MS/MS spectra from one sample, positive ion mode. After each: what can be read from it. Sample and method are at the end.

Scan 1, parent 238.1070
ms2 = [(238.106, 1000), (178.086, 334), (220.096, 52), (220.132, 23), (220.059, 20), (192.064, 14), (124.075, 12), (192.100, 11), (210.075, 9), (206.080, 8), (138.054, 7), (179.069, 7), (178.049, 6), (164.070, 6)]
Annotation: Ion C12H16NO4+, likely [M+H]+ of C12H15NO4; structure open. Confidence 0.92. RT 1.0 min.
Assigned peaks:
  178.086 C10H12NO2+ loss of C2H4O2
  220.096 C12H14NO3+ loss of H2O
  238.106 precursor

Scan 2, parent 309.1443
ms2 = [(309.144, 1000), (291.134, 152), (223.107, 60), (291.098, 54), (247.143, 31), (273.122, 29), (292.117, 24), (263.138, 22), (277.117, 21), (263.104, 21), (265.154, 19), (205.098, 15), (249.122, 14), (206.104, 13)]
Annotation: Composition C15H21N2O5+; not identified further. Confidence 1.00. RT 2.4 min.
Assigned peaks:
  223.107 C11H15N2O3+ loss of C4H6O2
  247.143 C14H19N2O2+ loss of CH2O3
  249.122 C13H17N2O3+ loss of C2H4O2
  263.138 C14H19N2O3+ loss of CH2O2
  265.154 C14H21N2O3+ loss of CO2
  273.122 C15H17N2O3+ loss of 2 H2O
  277.117 C14H17N2O4+ loss of CH4O
  291.134 C15H19N2O4+ loss of H2O
  292.117 C15H18NO5+ loss of NH3
  309.144 precursor

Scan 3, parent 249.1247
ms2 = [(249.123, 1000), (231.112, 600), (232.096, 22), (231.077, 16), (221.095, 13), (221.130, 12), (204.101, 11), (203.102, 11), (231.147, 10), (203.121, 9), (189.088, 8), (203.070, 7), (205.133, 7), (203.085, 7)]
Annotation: No confident match or formula. RT 2.6 min.

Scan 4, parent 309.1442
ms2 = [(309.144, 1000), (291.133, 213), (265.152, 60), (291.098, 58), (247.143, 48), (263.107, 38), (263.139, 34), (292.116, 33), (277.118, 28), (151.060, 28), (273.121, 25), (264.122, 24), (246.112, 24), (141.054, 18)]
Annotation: Composition C15H21N2O5+; not identified further. Confidence 1.00. RT 2.8 min.
Assigned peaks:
  141.054 C7H9O3+ loss of C8H12N2O2
  151.060 C5H11O5+ loss of C10H10N2
  246.112 C14H16NO3+ loss of CH5NO2
  247.143 C14H19N2O2+ loss of CH2O3
  264.122 C14H18NO4+ loss of CH3NO
  273.121 C15H17N2O3+ loss of 2 H2O
  277.118 C14H17N2O4+ loss of CH4O
  291.133 C15H19N2O4+ loss of H2O
  292.116 C15H18NO5+ loss of NH3
  309.144 precursor

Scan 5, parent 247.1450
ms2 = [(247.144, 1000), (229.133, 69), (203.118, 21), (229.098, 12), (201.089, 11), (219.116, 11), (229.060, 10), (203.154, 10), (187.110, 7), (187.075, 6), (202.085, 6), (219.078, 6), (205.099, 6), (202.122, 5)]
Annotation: Composition C14H19N2O2+; not identified further. Confidence 0.99. RT 3.0 min.
Assigned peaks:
  187.075 C12H11O2+ loss of C2H8N2
  187.110 C13H15O+ loss of CH4N2O
  202.085 C12H12NO2+ loss of C2H7N
  202.122 C13H16NO+ loss of CH3NO
  203.118 C12H15N2O+ loss of C2H4O
  203.154 C13H19N2+ loss of CO2
  229.133 C14H17N2O+ loss of H2O
  247.144 precursor

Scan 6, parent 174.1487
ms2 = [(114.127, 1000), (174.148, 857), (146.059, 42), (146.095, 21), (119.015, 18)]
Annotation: Ion C9H20NO2+, likely [M+H]+ of C9H19NO2; structure open. Confidence 0.98. RT 3.2 min.
Ranked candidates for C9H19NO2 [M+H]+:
  3-(hexylamino)propanoic acid, CCCCCCNCCC(=O)O, p=0.09
  Imagabalin, CCCC(C)CC(N)CC(=O)O, p=0.07
  something else, p=0.84
Assigned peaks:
  114.127 C7H16N+ loss of C2H4O2
  174.148 precursor

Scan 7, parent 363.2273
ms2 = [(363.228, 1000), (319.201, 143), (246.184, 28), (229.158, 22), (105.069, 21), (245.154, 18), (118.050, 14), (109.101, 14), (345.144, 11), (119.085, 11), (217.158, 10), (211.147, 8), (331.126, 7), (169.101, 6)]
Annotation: Best ion formula, uncertain: C20H31N2O4+. Confidence 0.79. RT 3.6 min.
Assigned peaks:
  105.069 C8H9+
  109.101 C8H13+
  118.050 C4H8NO3+
  119.085 C9H11+
  169.101 C13H13+ loss of C7H18N2O4
  211.147 C16H19+ loss of C4H12N2O4
  217.158 C15H21O+ loss of C5H10N2O3
  229.158 C16H21O+ loss of C4H10N2O3
  246.184 C16H24NO+ loss of C4H7NO3
  319.201 C18H27N2O3+ loss of C2H4O
  363.228 precursor

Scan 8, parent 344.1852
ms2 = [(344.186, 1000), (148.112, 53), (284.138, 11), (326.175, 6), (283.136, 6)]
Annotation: Composition C20H26NO4+; not identified further. Confidence 1.00. RT 3.8 min.
Assigned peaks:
  148.112 C10H14N+ loss of C10H12O4
  344.186 precursor

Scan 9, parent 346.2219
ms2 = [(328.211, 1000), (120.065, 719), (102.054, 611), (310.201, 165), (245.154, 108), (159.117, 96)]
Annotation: Ion C17H32NO6+, likely [M+H]+ of C17H31NO6; structure open. Confidence 0.96. RT 3.8 min.
Ranked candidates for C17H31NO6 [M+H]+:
  CC(O)C(NC(=O)CCCCCCCCCCCC(=O)O)C(=O)O, p=0.30
  COC(=O)CCCCCCCCCCC(=O)NC(C(=O)O)C(C)O, p=0.06
  3-hydroxylauroyl glutamic acid, CCCCCCCCCC(O)CC(=O)NC(CCC(=O)O)C(=O)O (in silico), p=0.04
  something else, p=0.60
Assigned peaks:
  102.054 C4H8NO2+
  120.065 C4H10NO3+
  159.117 C12H15+ loss of C5H17NO6
  328.211 C17H30NO5+ loss of H2O

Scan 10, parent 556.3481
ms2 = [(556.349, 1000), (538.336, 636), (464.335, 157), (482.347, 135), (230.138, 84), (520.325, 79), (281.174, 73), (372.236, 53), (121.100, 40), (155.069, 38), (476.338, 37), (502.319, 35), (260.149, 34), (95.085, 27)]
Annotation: Best formula C29H49NO9 as [M+H]+; not identified further. RT 4.1 min.
Assigned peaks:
  95.085 C7H11+
  121.100 C9H13+
  155.069 C8H11O3+
  230.138 C11H20NO4+
  260.149 C12H22NO5+
  281.174 C16H25O4+
  372.236 C19H34NO6+ loss of C10H16O3
  464.335 C27H46NO5+ loss of C2H4O4
  482.347 C27H48NO6+ loss of C2H2O3
  520.325 C29H46NO7+ loss of 2 H2O
  538.336 C29H48NO8+ loss of H2O
  556.349 precursor

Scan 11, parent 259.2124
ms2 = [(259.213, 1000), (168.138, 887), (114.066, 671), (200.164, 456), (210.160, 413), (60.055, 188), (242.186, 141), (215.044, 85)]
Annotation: Ion C12H27N4O2+, likely [M+H]+ of C12H26N4O2; structure open. Likely class: Carboxylic acids and derivatives. Confidence 0.79. RT 4.6 min.
Assigned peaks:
  114.066 C4H8N3O+ loss of C8H19NO
  168.138 C10H18NO+ loss of C2H9N3O
  200.164 C11H22NO2+ loss of CH5N3
  210.160 C11H20N3O+ loss of CH7NO
  242.186 C12H24N3O2+ loss of NH3
  259.213 precursor

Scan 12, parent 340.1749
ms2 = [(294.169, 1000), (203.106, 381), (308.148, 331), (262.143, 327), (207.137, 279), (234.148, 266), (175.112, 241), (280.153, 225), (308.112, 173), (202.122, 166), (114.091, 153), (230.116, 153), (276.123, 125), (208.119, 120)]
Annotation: Ion C17H26NO6+, likely [M+H]+ of C17H25NO6; structure open. Likely class: Carboxylic acids and derivatives. Confidence 0.93. RT 4.7 min.
Assigned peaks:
  114.091 C6H12NO+
  175.112 C12H15O+ loss of C5H11NO5
  202.122 C13H16NO+ loss of C4H10O5
  203.106 C13H15O2+ loss of C4H11NO4
  207.137 C13H19O2+ loss of C4H7NO4
  230.116 C14H16NO2+ loss of C3H10O4
  234.148 C14H20NO2+ loss of C3H6O4
  262.143 C15H20NO3+ loss of C2H6O3
  276.123 C15H18NO4+ loss of C2H8O2
  280.153 C15H22NO4+ loss of C2H4O2
  294.169 C16H24NO4+ loss of CH2O2
  308.148 C16H22NO5+ loss of CH4O

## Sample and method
Source given for the study: environmental samples
Mass spectrometer: LTQ Orbitrap Elite
Material: seawater dissolved organic matter
Method: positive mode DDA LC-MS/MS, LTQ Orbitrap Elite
Setting: coastal pier, diel sampling
Extract: PPL solid-phase extraction
Data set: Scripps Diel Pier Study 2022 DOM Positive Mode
